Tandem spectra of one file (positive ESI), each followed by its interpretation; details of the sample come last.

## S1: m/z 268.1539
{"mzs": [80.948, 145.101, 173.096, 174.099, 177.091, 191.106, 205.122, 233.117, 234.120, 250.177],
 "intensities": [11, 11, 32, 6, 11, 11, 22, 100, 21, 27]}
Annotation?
C14H22NO4+; most likely C14H18O4 as [M+NH4]+. No structure assigned. (p = 0.98). Retention time: 4.1 min.
Peaks: 145.101: C11H13+; 173.096: C12H13O+; 177.091: C11H13O2+; 191.106: C12H15O2+; 205.122: C13H17O2+; 233.117: C14H17O3+
Ranked candidates for C14H18O4 [M+NH4]+: COC(=O)C(C)c1ccc(CC(C)C(=O)O)cc1 (in silico) (17%); not listed (83%)

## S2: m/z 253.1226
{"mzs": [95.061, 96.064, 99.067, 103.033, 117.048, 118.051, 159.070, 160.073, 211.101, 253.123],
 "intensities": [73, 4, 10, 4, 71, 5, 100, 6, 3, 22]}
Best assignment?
Ion formula C10H17N6S+; adduct and structure open. Likely class: Azoles. (p = 1.00). Retention time: 0.6 min.
Peaks: 95.061: C5H7N2+; 117.048: C4H9N2S+; 159.070: C5H11N4S+; 253.123: precursor

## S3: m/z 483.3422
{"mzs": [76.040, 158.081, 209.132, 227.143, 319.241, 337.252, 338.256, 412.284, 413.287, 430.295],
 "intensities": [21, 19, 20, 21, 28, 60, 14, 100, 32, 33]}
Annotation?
Tentative: glycocholic acid (C26H43NO6, [M+NH4]+), CC(CCC(=O)NCC(=O)O)C1CCC2C3C(O)CC4CC(O)CCC4(C)C3CC(O)C12C, or a close isomer. Belongs to Steroids and steroid derivatives. Retention time: 3.9 min.
Peaks: 76.040: C2H6NO2+; 158.081: C7H12NO3+; 209.132: C16H17+; 227.143: C16H19O+; 319.241: C24H31+; 337.252: C24H33O+; 412.284: C26H38NO3+; 430.295: C26H40NO4+

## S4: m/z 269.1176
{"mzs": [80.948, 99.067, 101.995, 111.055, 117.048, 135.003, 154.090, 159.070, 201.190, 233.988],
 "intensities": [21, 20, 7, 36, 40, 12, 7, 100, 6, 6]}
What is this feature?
C10H17N6OS+; most likely C10H16N6OS as [M+H]+. No structure assigned. Likely class: Azoles. (p = 0.93). Retention time: 2.2 min.
Peaks: 111.055: C5H7N2O+; 117.048: C4H9N2S+; 159.070: C5H11N4S+
Ranked candidates for C10H16N6OS [M+H]+: CN=C(NC#N)NCCSCc1[nH]cnc1CO (24%); not listed (76%)

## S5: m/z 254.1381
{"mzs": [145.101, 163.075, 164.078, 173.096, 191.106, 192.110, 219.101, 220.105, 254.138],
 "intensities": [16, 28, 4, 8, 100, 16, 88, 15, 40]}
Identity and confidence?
Ion formula C13H20NO4+; adduct and structure open. Likely class: Phenylpropanoic acids. (p = 1.00). Retention time: 3.5 min.
Peaks: 145.101: C11H13+; 163.075: C10H11O2+; 173.096: C12H13O+; 191.106: C12H15O2+; 219.101: C13H15O3+; 254.138: precursor

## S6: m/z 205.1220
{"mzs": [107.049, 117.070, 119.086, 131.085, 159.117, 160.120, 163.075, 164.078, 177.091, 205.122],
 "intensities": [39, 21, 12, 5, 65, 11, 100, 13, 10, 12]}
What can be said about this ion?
Ion formula C13H17O2+; adduct and structure open. Likely class: Phenylpropanoic acids. (p = 1.00). Retention time: 3.3 min.
Peaks: 107.049: C7H7O+; 117.070: C9H9+; 119.086: C9H11+; 131.085: C10H11+; 159.117: C12H15+; 163.075: C10H11O2+; 177.091: C11H13O2+; 205.122: precursor

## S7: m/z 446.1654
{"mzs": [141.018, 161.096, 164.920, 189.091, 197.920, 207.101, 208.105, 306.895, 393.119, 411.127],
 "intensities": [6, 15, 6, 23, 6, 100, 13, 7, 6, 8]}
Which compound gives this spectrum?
C19H28NO11+; most likely C19H24O11 as [M+NH4]+. No structure assigned. (p = 0.92). Retention time: 2.7 min.
Peaks: 141.018: C6H5O4+; 161.096: C11H13O+; 189.091: C12H13O2+; 207.101: C12H15O3+; 393.119: C19H21O9+

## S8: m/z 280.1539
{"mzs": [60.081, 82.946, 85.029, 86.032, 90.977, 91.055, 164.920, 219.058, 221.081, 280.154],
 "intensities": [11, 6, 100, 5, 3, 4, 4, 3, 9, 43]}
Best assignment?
Ion formula C15H22NO4+; adduct and structure open. Likely class: Fatty Acyls. (p = 1.00). Retention time: 2.3 min.
Peaks: 60.081: C3H10N+; 85.029: C4H5O2+; 91.055: C7H7+; 221.081: C12H13O4+; 280.154: precursor

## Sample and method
Species: Homo sapiens
Instrument: Q Exactive
Material: blood plasma
Study: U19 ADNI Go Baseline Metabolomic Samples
